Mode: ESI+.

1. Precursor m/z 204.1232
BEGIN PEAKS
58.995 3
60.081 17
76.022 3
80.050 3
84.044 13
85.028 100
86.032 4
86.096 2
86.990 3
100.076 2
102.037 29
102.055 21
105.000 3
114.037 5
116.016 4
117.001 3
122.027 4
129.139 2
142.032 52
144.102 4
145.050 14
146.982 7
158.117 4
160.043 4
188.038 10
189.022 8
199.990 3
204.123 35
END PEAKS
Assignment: The ion is C9H18NO4+. Elutes at 0.4 min.
Peaks:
- 204.123 = C9H18NO4+ precursor
- 158.117 = C8H16NO2+ (CH2O2 lost)
- 145.050 = C6H9O4+ (C3H9N lost)
- 102.055 = C4H8NO2+
- 85.028 = C4H5O2+
- 84.044 = C4H6NO+
- 60.081 = C3H10N+

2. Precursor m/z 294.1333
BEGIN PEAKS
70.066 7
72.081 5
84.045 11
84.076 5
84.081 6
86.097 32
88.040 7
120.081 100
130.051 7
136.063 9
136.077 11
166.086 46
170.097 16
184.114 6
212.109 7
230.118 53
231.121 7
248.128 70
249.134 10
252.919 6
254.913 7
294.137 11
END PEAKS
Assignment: Likely formula C15H19NO5 ([M+H]+, ion C15H20NO5+). Elutes at 1.4 min.
Possible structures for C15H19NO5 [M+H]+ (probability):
- 6-[(1-carboxy-2-phenylethyl)amino]-6-oxohexanoic acid, O=C(O)CCCCC(=O)NC(Cc1ccccc1)C(=O)O (in silico): 0.09
- CC(=O)C(CCC(=O)O)NC(Cc1ccccc1)C(=O)O (in silico): 0.04
- not listed: 0.87
Peaks:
- 294.137 = C15H20NO5+ precursor
- 248.128 = C14H18NO3+ (CH2O2 lost)
- 230.118 = C14H16NO2+ (CH2O2 + H2O lost)
- 170.097 = C12H12N+
- 166.086 = C9H12NO2+
- 130.051 = C5H8NO3+
- 120.081 = C8H10N+
- 88.040 = C3H6NO2+
- 86.097 = C5H12N+
- 84.081 = C5H10N+
- 84.045 = C4H6NO+
- 72.081 = C4H10N+
- 70.066 = C4H8N+

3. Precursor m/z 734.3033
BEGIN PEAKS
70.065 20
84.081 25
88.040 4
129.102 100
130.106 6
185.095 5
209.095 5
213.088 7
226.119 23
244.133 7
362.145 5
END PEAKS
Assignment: The ion is C29H48N7O13S+. Elutes at 1.6 min.
Peaks:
- 226.119 = C10H16N3O3+
- 129.102 = C6H13N2O+
- 84.081 = C5H10N+
- 70.065 = C4H8N+

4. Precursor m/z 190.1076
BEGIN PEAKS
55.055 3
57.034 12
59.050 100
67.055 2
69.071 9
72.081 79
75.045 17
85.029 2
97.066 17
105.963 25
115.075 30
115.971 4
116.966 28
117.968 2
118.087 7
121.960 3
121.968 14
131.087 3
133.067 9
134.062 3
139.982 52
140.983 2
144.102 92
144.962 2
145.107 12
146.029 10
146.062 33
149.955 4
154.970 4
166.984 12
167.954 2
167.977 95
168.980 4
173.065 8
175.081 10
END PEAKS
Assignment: The ion is C8H16NO4+. Elutes at 1.7 min.
Peaks:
- 144.102 = C7H14NO2+ (CH2O2 lost)
- 118.087 = C5H12NO2+ (C3H4O2 lost)
- 115.075 = C6H11O2+ (C2H5NO2 lost)
- 97.066 = C6H9O+ (C2H7NO3 lost)
- 75.045 = C3H7O2+
- 72.081 = C4H10N+
- 69.071 = C5H9+
- 59.050 = C3H7O+
- 57.034 = C3H5O+

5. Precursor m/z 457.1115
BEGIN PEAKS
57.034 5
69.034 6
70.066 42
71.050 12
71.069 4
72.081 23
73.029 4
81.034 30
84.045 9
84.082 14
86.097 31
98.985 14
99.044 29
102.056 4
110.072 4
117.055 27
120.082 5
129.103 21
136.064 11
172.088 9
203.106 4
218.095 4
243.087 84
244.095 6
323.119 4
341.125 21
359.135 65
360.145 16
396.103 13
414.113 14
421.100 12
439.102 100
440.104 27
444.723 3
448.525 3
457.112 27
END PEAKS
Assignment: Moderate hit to flavin mononucleotide, Cc1cc2nc3c(=O)[nH]c(=O)nc-3n(CC(O)C(O)C(O)COP(=O)(O)O)c2cc1C; C17H21N4O9P as [M+H]+. The formula is firmer than the structure. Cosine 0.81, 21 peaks. Elutes at 1.8 min.
Peaks:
- 457.112 = C17H22N4O9P+ precursor
- 439.102 = C17H20N4O8P+ (H2O lost)
- 360.145 = C17H20N4O5+•
- 359.135 = C17H19N4O5+ (H3PO4 lost)
- 117.055 = C5H9O3+
- 99.044 = C5H7O2+
- 84.082 = C5H10N+
- 81.034 = C5H5O+
- 72.081 = C4H10N+
- 71.050 = C4H7O+
- 70.066 = C4H8N+
- 69.034 = C4H5O+
- 57.034 = C3H5O+

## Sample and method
Species: Mus musculus
MS platform: Q-Exactive
Preparation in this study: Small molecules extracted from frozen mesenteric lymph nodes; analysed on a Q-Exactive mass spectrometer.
Treatment: IHH exposure in chamber
Medium: high-fat diet
Material: mesenteric lymph node
Time: 6 weeks
Genotype: LDLR knockout
Latitude and longitude as deposited: 32.84 N, 117.26 W
Project: Mouse Mesenteric Lymph Node Metabolites
